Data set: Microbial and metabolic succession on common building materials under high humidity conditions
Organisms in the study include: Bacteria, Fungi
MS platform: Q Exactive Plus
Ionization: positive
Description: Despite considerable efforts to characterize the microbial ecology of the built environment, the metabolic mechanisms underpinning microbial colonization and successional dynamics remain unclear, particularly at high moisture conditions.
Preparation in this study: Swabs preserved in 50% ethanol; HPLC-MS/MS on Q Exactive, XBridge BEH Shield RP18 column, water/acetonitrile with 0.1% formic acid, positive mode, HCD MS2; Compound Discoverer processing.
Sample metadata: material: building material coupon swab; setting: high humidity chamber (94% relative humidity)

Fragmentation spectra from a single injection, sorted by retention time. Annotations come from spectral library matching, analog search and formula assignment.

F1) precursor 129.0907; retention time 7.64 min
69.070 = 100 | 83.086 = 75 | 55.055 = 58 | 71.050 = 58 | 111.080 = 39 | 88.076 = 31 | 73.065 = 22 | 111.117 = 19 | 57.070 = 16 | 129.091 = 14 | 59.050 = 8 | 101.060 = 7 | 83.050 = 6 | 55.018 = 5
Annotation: C7H13O2+; most likely C7H12O2 as [M+H]+. No structure assigned.
Fragment ions: 55.018 C3H3O+ (C4H10O lost); 55.055 C4H7+ (C3H6O2 lost); 57.070 C4H9+ (C3H4O2 lost); 59.050 C3H7O+ (C4H6O lost); 69.070 C5H9+ (C2H4O2 lost); 71.050 C4H7O+ (C3H6O lost); 73.065 C4H9O+ (C3H4O lost); 83.050 C5H7O+ (C2H6O lost); 83.086 C6H11+ (CH2O2 lost); 101.060 C5H9O2+ (C2H4 lost); 111.080 C7H11O+ (H2O lost); 129.091 C7H13O2+ precursor

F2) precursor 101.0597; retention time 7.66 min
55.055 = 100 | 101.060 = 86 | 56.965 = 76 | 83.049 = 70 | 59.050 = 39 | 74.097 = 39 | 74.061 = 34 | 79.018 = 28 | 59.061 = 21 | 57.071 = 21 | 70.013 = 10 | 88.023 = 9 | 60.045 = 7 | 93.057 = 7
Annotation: Composition C5H9O2+; not identified further. May be an in-source fragment.
Fragment ions: 55.055 C4H7+ (CH2O2 lost); 57.071 C4H9+ (CO2 lost); 59.050 C3H7O+ (C2H2O lost); 83.049 C5H7O+ (H2O lost); 101.060 C5H9O2+ precursor

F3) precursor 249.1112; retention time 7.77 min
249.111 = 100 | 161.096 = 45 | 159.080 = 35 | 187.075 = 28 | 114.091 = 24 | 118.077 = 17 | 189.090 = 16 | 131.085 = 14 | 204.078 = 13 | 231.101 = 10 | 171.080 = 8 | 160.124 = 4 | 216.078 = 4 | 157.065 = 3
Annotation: Composition C14H17O4+; not identified further.
Fragment ions: 118.077 C9H10+•; 131.085 C10H11+ (C4H6O4 lost); 157.065 C11H9O+ (C3H8O3 lost); 159.080 C11H11O+ (C3H6O3 lost); 161.096 C11H13O+ (C3H4O3 lost); 171.080 C12H11O+ (C2H6O3 lost); 187.075 C12H11O2+ (C2H6O2 lost); 189.090 C12H13O2+ (C2H4O2 lost); 204.078 C12H12O3+•; 231.101 C14H15O3+ (H2O lost); 249.111 C14H17O4+ precursor

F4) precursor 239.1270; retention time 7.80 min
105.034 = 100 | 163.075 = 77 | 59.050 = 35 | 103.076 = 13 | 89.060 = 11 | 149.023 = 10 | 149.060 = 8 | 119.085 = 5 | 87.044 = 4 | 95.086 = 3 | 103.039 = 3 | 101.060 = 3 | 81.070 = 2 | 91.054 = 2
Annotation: C13H19O4+; most likely C13H18O4 as [M+H]+. No structure assigned.
Fragment ions: 59.050 C3H7O+ (C10H12O3 lost); 87.044 C4H7O2+ (C9H12O2 lost); 89.060 C4H9O2+ (C9H10O2 lost); 103.076 C5H11O2+ (C8H8O2 lost); 105.034 C7H5O+ (C6H14O3 lost); 119.085 C9H11+ (C4H8O4 lost); 149.060 C9H9O2+ (C4H10O2 lost); 163.075 C10H11O2+ (C3H8O2 lost)
Candidates for C13H18O4 [M+H]+, with the chance of each: 2-[2-(2-methoxyethoxy)ethoxy]-1-phenylethanone, COCCOCCOCC(=O)c1ccccc1, p=0.14; 1-(2-hydroxypropoxy)propan-2-yl benzoate, CC(O)COCC(C)OC(=O)c1ccccc1, p=0.09; something else, p=0.77

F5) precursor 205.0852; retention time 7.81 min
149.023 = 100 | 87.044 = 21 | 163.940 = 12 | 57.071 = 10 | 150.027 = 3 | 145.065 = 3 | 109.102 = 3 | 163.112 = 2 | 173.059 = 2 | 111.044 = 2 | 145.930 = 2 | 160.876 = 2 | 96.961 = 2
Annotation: Composition C12H13O3+; not identified further.
Fragment ions: 57.071 C4H9+ (C8H4O3 lost); 87.044 C4H7O2+ (C8H6O lost); 149.023 C8H5O3+ (C4H8 lost)

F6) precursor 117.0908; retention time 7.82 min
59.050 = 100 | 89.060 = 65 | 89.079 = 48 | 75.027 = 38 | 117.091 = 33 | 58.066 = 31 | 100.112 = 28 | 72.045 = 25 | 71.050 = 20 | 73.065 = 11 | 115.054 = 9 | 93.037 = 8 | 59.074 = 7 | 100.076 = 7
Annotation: Composition C6H13O2+; not identified further. May be an in-source fragment.
Fragment ions: 59.050 C3H7O+ (C3H6O lost); 71.050 C4H7O+ (C2H6O lost); 73.065 C4H9O+ (C2H4O lost); 89.060 C4H9O2+ (C2H4 lost); 117.091 C6H13O2+ precursor

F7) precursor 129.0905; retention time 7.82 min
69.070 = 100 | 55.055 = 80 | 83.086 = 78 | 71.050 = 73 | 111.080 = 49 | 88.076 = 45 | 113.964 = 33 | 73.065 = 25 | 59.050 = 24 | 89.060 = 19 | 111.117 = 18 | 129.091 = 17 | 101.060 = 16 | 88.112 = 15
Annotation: C7H13O2+; most likely C7H12O2 as [M+H]+. No structure assigned.
Fragment ions: 55.055 C4H7+ (C3H6O2 lost); 59.050 C3H7O+ (C4H6O lost); 69.070 C5H9+ (C2H4O2 lost); 71.050 C4H7O+ (C3H6O lost); 73.065 C4H9O+ (C3H4O lost); 83.086 C6H11+ (CH2O2 lost); 101.060 C5H9O2+ (C2H4 lost); 111.080 C7H11O+ (H2O lost); 129.091 C7H13O2+ precursor

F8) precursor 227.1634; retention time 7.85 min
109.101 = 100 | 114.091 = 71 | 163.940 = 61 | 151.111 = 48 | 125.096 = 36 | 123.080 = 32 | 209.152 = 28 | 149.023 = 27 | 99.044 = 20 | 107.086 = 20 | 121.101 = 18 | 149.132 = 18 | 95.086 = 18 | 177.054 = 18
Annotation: C13H23O3+; most likely C13H22O3 as [M+H]+. No structure assigned.
Fragment ions: 95.086 C7H11+ (C6H12O3 lost); 99.044 C5H7O2+ (C8H16O lost); 107.086 C8H11+ (C5H12O3 lost); 109.101 C8H13+ (C5H10O3 lost); 121.101 C9H13+ (C4H10O3 lost); 123.080 C8H11O+ (C5H12O2 lost); 125.096 C8H13O+ (C5H10O2 lost); 149.132 C11H17+ (C2H6O3 lost); 151.111 C10H15O+ (C3H8O2 lost); 209.152 C13H21O2+ (H2O lost)

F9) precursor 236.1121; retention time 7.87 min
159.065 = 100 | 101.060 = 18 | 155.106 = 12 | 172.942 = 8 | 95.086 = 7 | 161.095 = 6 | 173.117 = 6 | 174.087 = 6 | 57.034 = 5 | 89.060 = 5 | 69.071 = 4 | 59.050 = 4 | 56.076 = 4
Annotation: C9H18NO6+; most likely C9H14O6 as [M+NH4]+. No structure assigned.
Fragment ions: 57.034 C3H5O+ (C6H13NO5 lost); 59.050 C3H7O+ (C6H11NO5 lost); 69.071 C5H9+ (C4H9NO6 lost); 89.060 C4H9O2+ (C5H9NO4 lost); 95.086 C7H11+ (C2H7NO6 lost); 101.060 C5H9O2+ (C4H9NO4 lost); 159.065 C7H11O4+ (C2H7NO2 lost)
Candidates for C9H14O6 [M+NH4]+, with the chance of each: triacetin, CC(=O)OCC(COC(C)=O)OC(C)=O, p=0.30; 1,1-diacetyloxypropan-2-yl acetate, CC(=O)OC(C)C(OC(C)=O)OC(C)=O, p=0.30; something else, p=0.40

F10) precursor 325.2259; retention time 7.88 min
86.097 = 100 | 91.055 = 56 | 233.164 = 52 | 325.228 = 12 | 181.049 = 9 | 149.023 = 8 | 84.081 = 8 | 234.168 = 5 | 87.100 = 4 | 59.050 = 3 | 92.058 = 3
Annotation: Composition C21H29N2O+; not identified further. Class: Carboxylic acids and derivatives.
Fragment ions: 84.081 C5H10N+; 86.097 C5H12N+; 91.055 C7H7+; 233.164 C14H21N2O+ (C7H8 lost); 325.228 C21H29N2O+ precursor

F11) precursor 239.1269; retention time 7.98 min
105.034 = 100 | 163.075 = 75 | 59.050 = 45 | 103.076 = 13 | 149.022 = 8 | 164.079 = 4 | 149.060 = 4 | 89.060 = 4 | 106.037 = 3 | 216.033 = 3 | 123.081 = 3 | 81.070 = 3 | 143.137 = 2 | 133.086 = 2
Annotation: C13H19O4+; most likely C13H18O4 as [M+H]+. No structure assigned.
Fragment ions: 59.050 C3H7O+ (C10H12O3 lost); 103.076 C5H11O2+ (C8H8O2 lost); 105.034 C7H5O+ (C6H14O3 lost); 163.075 C10H11O2+ (C3H8O2 lost)
Candidates for C13H18O4 [M+H]+, with the chance of each: 2-[2-(2-methoxyethoxy)ethoxy]-1-phenylethanone, COCCOCCOCC(=O)c1ccccc1, p=0.14; 1-(2-hydroxypropoxy)propan-2-yl benzoate, CC(O)COCC(C)OC(=O)c1ccccc1, p=0.09; something else, p=0.77

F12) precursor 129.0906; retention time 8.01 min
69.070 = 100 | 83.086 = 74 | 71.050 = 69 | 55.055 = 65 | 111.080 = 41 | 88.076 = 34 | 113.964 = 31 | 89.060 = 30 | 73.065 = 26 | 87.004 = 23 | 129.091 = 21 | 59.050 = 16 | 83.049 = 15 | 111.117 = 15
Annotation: C7H13O2+; most likely C7H12O2 as [M+H]+. No structure assigned.
Fragment ions: 55.055 C4H7+ (C3H6O2 lost); 59.050 C3H7O+ (C4H6O lost); 69.070 C5H9+ (C2H4O2 lost); 71.050 C4H7O+ (C3H6O lost); 73.065 C4H9O+ (C3H4O lost); 83.049 C5H7O+ (C2H6O lost); 83.086 C6H11+ (CH2O2 lost); 111.080 C7H11O+ (H2O lost); 129.091 C7H13O2+ precursor

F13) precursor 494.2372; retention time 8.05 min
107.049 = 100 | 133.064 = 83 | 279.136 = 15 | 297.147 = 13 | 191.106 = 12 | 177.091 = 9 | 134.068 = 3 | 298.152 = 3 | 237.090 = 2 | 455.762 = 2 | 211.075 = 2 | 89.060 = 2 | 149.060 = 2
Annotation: [M+NH4]+, C25H32O9, O=C(CCc1ccc(O)cc1)CC(CCc1ccc(O)cc1)OC1OC(CO)C(O)C(O)C1O, 1,7-bis(4-hydroxyphenyl)-5-[(2R,3R,4S,5S,6R)-3,4,5-trihydroxy-6-(hydroxymethyl)oxan-2-yl]oxyheptan-3-one [level 2] Regioisomers cannot be ruled out by MS2.
Fragment ions: 107.049 C7H7O+; 133.064 C9H9O+; 149.060 C9H9O2+; 177.091 C11H13O2+; 191.106 C12H15O2+; 297.147 C19H21O3+ (C6H15NO6 lost)

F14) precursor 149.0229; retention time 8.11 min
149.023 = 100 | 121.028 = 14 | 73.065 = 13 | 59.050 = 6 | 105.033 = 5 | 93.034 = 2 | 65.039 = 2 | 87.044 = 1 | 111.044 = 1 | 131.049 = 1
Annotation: Composition C8H5O3+; not identified further.
Fragment ions: 65.039 C5H5+ (C3O3 lost); 93.034 C6H5O+ (C2O2 lost); 105.033 C7H5O+ (CO2 lost); 121.028 C7H5O2+ (CO lost); 149.023 C8H5O3+ precursor

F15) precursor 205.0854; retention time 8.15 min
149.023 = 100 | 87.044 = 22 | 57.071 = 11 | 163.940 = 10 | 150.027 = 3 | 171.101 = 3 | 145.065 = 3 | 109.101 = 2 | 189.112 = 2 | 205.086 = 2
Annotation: Composition C12H13O3+; not identified further.
Fragment ions: 57.071 C4H9+ (C8H4O3 lost); 87.044 C4H7O2+ (C8H6O lost); 149.023 C8H5O3+ (C4H8 lost); 205.086 C12H13O3+ precursor

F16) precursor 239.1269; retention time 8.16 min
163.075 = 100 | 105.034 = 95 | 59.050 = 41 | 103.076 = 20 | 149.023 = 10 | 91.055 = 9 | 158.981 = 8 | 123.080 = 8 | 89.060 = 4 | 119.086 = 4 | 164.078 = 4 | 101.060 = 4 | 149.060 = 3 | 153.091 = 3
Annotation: C13H19O4+; most likely C13H18O4 as [M+H]+. No structure assigned.
Fragment ions: 59.050 C3H7O+ (C10H12O3 lost); 89.060 C4H9O2+ (C9H10O2 lost); 91.055 C7H7+ (C6H12O4 lost); 101.060 C5H9O2+ (C8H10O2 lost); 103.076 C5H11O2+ (C8H8O2 lost); 105.034 C7H5O+ (C6H14O3 lost); 119.086 C9H11+ (C4H8O4 lost); 123.080 C8H11O+ (C5H8O3 lost); 163.075 C10H11O2+ (C3H8O2 lost)
Candidates for C13H18O4 [M+H]+, with the chance of each: 2-[2-(2-methoxyethoxy)ethoxy]-1-phenylethanone, COCCOCCOCC(=O)c1ccccc1, p=0.14; 1-(2-hydroxypropoxy)propan-2-yl benzoate, CC(O)COCC(C)OC(=O)c1ccccc1, p=0.09; something else, p=0.77

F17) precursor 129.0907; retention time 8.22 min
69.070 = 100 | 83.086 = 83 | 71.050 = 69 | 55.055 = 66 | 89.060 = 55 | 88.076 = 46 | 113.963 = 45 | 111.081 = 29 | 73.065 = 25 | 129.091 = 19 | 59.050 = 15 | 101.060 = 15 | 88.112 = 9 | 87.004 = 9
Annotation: C7H13O2+; most likely C7H12O2 as [M+H]+. No structure assigned.
Fragment ions: 55.055 C4H7+ (C3H6O2 lost); 59.050 C3H7O+ (C4H6O lost); 69.070 C5H9+ (C2H4O2 lost); 71.050 C4H7O+ (C3H6O lost); 73.065 C4H9O+ (C3H4O lost); 83.086 C6H11+ (CH2O2 lost); 101.060 C5H9O2+ (C2H4 lost); 111.081 C7H11O+ (H2O lost); 129.091 C7H13O2+ precursor

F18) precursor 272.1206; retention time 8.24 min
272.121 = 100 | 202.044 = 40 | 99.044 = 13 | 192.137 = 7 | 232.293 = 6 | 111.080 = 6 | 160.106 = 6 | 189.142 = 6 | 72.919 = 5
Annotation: No annotation.

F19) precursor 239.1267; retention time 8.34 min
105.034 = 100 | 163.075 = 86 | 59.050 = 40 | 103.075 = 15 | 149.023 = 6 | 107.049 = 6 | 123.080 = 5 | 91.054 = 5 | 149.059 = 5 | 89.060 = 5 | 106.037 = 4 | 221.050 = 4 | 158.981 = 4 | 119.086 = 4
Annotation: C13H19O4+; most likely C13H18O4 as [M+H]+. No structure assigned.
Fragment ions: 59.050 C3H7O+ (C10H12O3 lost); 89.060 C4H9O2+ (C9H10O2 lost); 91.054 C7H7+ (C6H12O4 lost); 103.075 C5H11O2+ (C8H8O2 lost); 105.034 C7H5O+ (C6H14O3 lost); 107.049 C7H7O+ (C6H12O3 lost); 123.080 C8H11O+ (C5H8O3 lost); 149.059 C9H9O2+ (C4H10O2 lost); 163.075 C10H11O2+ (C3H8O2 lost)
Candidates for C13H18O4 [M+H]+, with the chance of each: 2-[2-(2-methoxyethoxy)ethoxy]-1-phenylethanone, COCCOCCOCC(=O)c1ccccc1, p=0.14; 1-(2-hydroxypropoxy)propan-2-yl benzoate, CC(O)COCC(C)OC(=O)c1ccccc1, p=0.09; something else, p=0.77

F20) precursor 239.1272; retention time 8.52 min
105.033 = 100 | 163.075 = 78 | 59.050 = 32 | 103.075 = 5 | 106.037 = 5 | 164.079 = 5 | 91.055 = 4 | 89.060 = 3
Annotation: C13H19O4+; most likely C13H18O4 as [M+H]+. No structure assigned.
Fragment ions: 59.050 C3H7O+ (C10H12O3 lost); 91.055 C7H7+ (C6H12O4 lost); 103.075 C5H11O2+ (C8H8O2 lost); 105.033 C7H5O+ (C6H14O3 lost); 163.075 C10H11O2+ (C3H8O2 lost)
Candidates for C13H18O4 [M+H]+, with the chance of each: 2-[2-(2-methoxyethoxy)ethoxy]-1-phenylethanone, COCCOCCOCC(=O)c1ccccc1, p=0.14; 1-(2-hydroxypropoxy)propan-2-yl benzoate, CC(O)COCC(C)OC(=O)c1ccccc1, p=0.09; something else, p=0.77

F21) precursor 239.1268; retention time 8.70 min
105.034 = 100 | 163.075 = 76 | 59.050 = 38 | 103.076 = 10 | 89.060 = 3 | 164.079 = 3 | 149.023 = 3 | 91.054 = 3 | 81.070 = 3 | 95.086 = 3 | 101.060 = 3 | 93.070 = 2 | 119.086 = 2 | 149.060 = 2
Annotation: C13H19O4+; most likely C13H18O4 as [M+H]+. No structure assigned.
Fragment ions: 59.050 C3H7O+ (C10H12O3 lost); 103.076 C5H11O2+ (C8H8O2 lost); 105.034 C7H5O+ (C6H14O3 lost); 163.075 C10H11O2+ (C3H8O2 lost)
Candidates for C13H18O4 [M+H]+, with the chance of each: 2-[2-(2-methoxyethoxy)ethoxy]-1-phenylethanone, COCCOCCOCC(=O)c1ccccc1, p=0.14; 1-(2-hydroxypropoxy)propan-2-yl benzoate, CC(O)COCC(C)OC(=O)c1ccccc1, p=0.09; something else, p=0.77

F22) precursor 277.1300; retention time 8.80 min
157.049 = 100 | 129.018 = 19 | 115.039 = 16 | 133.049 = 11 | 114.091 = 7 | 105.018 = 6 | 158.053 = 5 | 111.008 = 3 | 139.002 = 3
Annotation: Triethyl citrate, CCOC(=O)CC(O)(CC(=O)OCC)C(=O)OCC; C12H20O7, [M+H]+. No standard was run. Class: Carboxylic acids and derivatives.
Fragment ions: 105.018 C3H5O4+ (C9H16O3 lost); 115.039 C5H7O3+ (C7H14O4 lost); 129.018 C5H5O4+ (C7H16O3 lost); 133.049 C5H9O4+ (C7H12O3 lost); 157.049 C7H9O4+ (C5H12O3 lost)
Candidates for C12H20O7 [M+H]+, with the chance of each: Triethyl citrate, CCOC(=O)CC(O)(CC(=O)OCC)C(=O)OCC, p=0.94; something else, p=0.06

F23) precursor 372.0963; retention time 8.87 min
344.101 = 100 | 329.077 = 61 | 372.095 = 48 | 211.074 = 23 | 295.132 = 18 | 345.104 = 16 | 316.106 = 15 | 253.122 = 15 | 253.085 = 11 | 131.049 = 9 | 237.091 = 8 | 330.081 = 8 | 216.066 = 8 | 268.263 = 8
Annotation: C21H14N3O4+; most likely C21H13N3O4 as [M+H]+. No structure assigned.
Fragment ions: 131.049 C9H7O+; 316.106 C19H14N3O2+ (C2O2 lost); 329.077 C19H11N3O3+•; 344.101 C20H14N3O3+ (CO lost); 372.095 C21H14N3O4+ precursor
Candidates for C21H13N3O4 [M+H]+, with the chance of each: CN1C(=O)C2(c3ccccc31)c1c(c3ccccc3oc1=O)OC(=N)C2C#N, p=0.09; Cc1cccc2c1NC(=O)C21C(C#N)=C(N)Oc2c1c(=O)oc1ccccc21, p=0.07; something else, p=0.84

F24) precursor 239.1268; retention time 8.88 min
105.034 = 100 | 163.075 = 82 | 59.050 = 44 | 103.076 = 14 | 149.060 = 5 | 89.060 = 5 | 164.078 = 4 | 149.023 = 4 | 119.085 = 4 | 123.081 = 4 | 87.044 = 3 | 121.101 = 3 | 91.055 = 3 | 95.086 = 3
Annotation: C13H19O4+; most likely C13H18O4 as [M+H]+. No structure assigned.
Fragment ions: 59.050 C3H7O+ (C10H12O3 lost); 89.060 C4H9O2+ (C9H10O2 lost); 103.076 C5H11O2+ (C8H8O2 lost); 105.034 C7H5O+ (C6H14O3 lost); 149.060 C9H9O2+ (C4H10O2 lost); 163.075 C10H11O2+ (C3H8O2 lost)
Candidates for C13H18O4 [M+H]+, with the chance of each: 2-[2-(2-methoxyethoxy)ethoxy]-1-phenylethanone, COCCOCCOCC(=O)c1ccccc1, p=0.14; 1-(2-hydroxypropoxy)propan-2-yl benzoate, CC(O)COCC(C)OC(=O)c1ccccc1, p=0.09; something else, p=0.77

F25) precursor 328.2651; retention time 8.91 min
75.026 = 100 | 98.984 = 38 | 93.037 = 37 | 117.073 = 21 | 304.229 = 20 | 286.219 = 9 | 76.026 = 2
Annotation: Unknown.

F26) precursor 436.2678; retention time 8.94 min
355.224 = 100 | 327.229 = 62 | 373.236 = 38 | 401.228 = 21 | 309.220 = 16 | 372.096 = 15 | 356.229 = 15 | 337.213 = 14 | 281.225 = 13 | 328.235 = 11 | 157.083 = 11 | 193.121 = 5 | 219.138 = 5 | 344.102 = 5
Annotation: C24H38NO6+; most likely C24H34O6 as [M+NH4]+. No structure assigned.
Fragment ions: 193.121 C12H17O2+; 219.138 C14H19O2+; 281.225 C21H29+ (C3H9NO6 lost); 309.220 C22H29O+ (C2H9NO5 lost); 327.229 C22H31O2+ (C2H7NO4 lost); 337.213 C23H29O2+ (CH9NO4 lost); 355.224 C23H31O3+ (CH7NO3 lost); 373.236 C23H33O4+ (CH5NO2 lost)
Candidates for C24H34O6 [M+NH4]+, with the chance of each: CC(C)C1=CC23CCC4C(C)(C(=O)O)CCCC4(C)C2CC1C(C(=O)O)C3C(=O)O, p=0.41; CC(C)C1=CC23CCC4C(C)(C(=O)O)CCCC4(C)C2CC1C(OC=O)C3C(=O)O, p=0.11; CC(C)C12C=C3C(CC4C(C)(C(=O)O)CCCC4(C)C3CC1)C(C(=O)O)C2C(=O)O, p=0.07; CC(C)C1=CC23CCC4C(C)(C(=O)O)CCCC4(C)C2CC1C(OC=O)C3OC=O, p=0.04; O=C(O)C1(CCCCCc2cc(O)c(O)cc2CCCCCC2(C(=O)O)CC2)CC1, p=0.03; something else, p=0.34

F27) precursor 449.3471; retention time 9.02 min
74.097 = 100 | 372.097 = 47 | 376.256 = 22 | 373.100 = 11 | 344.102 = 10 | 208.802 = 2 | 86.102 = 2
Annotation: No confident match or formula.

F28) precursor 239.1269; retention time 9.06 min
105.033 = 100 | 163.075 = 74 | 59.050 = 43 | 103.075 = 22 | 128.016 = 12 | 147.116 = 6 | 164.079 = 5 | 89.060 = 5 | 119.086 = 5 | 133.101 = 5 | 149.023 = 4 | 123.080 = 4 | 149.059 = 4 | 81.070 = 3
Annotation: C13H19O4+; most likely C13H18O4 as [M+H]+. No structure assigned.
Fragment ions: 59.050 C3H7O+ (C10H12O3 lost); 89.060 C4H9O2+ (C9H10O2 lost); 103.075 C5H11O2+ (C8H8O2 lost); 105.033 C7H5O+ (C6H14O3 lost); 119.086 C9H11+ (C4H8O4 lost); 133.101 C10H13+ (C3H6O4 lost); 147.116 C11H15+ (C2H4O4 lost); 163.075 C10H11O2+ (C3H8O2 lost)
Candidates for C13H18O4 [M+H]+, with the chance of each: 2-[2-(2-methoxyethoxy)ethoxy]-1-phenylethanone, COCCOCCOCC(=O)c1ccccc1, p=0.14; 1-(2-hydroxypropoxy)propan-2-yl benzoate, CC(O)COCC(C)OC(=O)c1ccccc1, p=0.09; something else, p=0.77

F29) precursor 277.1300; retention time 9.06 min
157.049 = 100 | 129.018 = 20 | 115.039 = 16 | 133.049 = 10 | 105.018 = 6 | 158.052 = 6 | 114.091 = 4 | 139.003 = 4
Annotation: Triethyl citrate, CCOC(=O)CC(O)(CC(=O)OCC)C(=O)OCC; C12H20O7, [M+H]+. No standard was run. Class: Carboxylic acids and derivatives.
Fragment ions: 105.018 C3H5O4+ (C9H16O3 lost); 115.039 C5H7O3+ (C7H14O4 lost); 129.018 C5H5O4+ (C7H16O3 lost); 133.049 C5H9O4+ (C7H12O3 lost); 157.049 C7H9O4+ (C5H12O3 lost)
Candidates for C12H20O7 [M+H]+, with the chance of each: Triethyl citrate, CCOC(=O)CC(O)(CC(=O)OCC)C(=O)OCC, p=0.94; something else, p=0.06

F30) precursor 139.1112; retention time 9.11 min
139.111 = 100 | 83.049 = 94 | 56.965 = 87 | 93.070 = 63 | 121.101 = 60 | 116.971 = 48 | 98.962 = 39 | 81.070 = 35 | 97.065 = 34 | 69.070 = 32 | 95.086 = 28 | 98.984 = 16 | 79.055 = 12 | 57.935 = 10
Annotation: Composition C9H15O+; not identified further.
Fragment ions: 69.070 C5H9+ (C4H6O lost); 79.055 C6H7+ (C3H8O lost); 81.070 C6H9+ (C3H6O lost); 83.049 C5H7O+ (C4H8 lost); 93.070 C7H9+ (C2H6O lost); 95.086 C7H11+ (C2H4O lost); 97.065 C6H9O+ (C3H6 lost); 121.101 C9H13+ (H2O lost); 139.111 C9H15O+ precursor
Candidates for C9H14O [M+H]+, with the chance of each: 2,4-Nonadienal, CCCCC=CC=CC=O, p=0.14; Isophorone, CC1=CC(=O)CC(C)(C)C1, p=0.10; CC(C)C1C=CC(=O)CC1, p=0.04; something else, p=0.72

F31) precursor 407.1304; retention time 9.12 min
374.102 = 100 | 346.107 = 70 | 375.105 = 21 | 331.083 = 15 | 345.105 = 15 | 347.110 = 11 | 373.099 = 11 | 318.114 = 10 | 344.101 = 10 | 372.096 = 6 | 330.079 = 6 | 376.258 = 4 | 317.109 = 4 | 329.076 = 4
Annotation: No confident match or formula.

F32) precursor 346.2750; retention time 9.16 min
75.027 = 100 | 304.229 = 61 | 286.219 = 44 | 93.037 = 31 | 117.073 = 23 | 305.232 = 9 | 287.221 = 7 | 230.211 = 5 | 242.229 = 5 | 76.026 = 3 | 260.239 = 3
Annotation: Unknown.

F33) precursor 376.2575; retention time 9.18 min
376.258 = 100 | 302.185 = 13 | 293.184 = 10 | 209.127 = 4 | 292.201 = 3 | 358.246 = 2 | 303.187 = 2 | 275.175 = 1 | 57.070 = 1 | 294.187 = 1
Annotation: Composition C21H34N3O3+; not identified further. Class: Benzene and substituted derivatives.
Fragment ions: 57.070 C4H9+; 209.127 C11H17N2O2+ (C10H17NO lost); 275.175 C16H23N2O2+ (C5H11NO lost); 292.201 C16H26N3O2+ (C5H8O lost); 293.184 C16H25N2O3+ (C5H9N lost); 302.185 C17H24N3O2+ (C4H10O lost); 358.246 C21H32N3O2+ (H2O lost); 376.258 C21H34N3O3+ precursor
